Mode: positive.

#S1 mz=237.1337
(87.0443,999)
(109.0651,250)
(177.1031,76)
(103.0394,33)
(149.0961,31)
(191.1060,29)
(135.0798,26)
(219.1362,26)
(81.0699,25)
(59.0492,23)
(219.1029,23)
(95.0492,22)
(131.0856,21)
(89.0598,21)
Fragment formulas: 109.0651 C7H9O+, 87.0443 C4H7O2+. C10H21O6+; most likely C10H20O6 as [M+H]+. No structure assigned. Estimated probability 0.97. Elutes at 189 s.
Candidates for C10H20O6 [M+H]+, with the chance of each: 13% 2-[2-[2-(2-hydroxyethoxy)ethoxy]ethoxy]ethyl acetate, CC(=O)OCCOCCOCCOCCO (in silico); 87% something else

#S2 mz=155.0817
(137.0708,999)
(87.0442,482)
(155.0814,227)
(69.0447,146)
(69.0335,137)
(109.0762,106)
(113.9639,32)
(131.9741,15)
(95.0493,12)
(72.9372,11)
Assigned ions: 137.0708 C7H9N2O+, 109.0762 C6H9N2+, 87.0442 C4H7O2+, 69.0447 C3H5N2+, 69.0335 C4H5O+. C7H11N2O2+; most likely C7H10N2O2 as [M+H]+. No structure assigned. Estimated probability 0.99. Elutes at 185 s.
Candidates for C7H10N2O2 [M+H]+, with the chance of each: 45% 4-pyrazol-1-ylbutanoic acid, O=C(O)CCCn1cccn1; 55% something else

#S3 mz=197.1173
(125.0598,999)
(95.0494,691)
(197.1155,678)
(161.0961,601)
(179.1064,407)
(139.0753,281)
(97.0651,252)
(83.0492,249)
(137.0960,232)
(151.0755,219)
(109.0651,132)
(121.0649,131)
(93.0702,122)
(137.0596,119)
Unassigned. Elutes at 186 s.

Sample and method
Organism listed for the study: Cyanobacteria
MS platform: Q Exactive
Study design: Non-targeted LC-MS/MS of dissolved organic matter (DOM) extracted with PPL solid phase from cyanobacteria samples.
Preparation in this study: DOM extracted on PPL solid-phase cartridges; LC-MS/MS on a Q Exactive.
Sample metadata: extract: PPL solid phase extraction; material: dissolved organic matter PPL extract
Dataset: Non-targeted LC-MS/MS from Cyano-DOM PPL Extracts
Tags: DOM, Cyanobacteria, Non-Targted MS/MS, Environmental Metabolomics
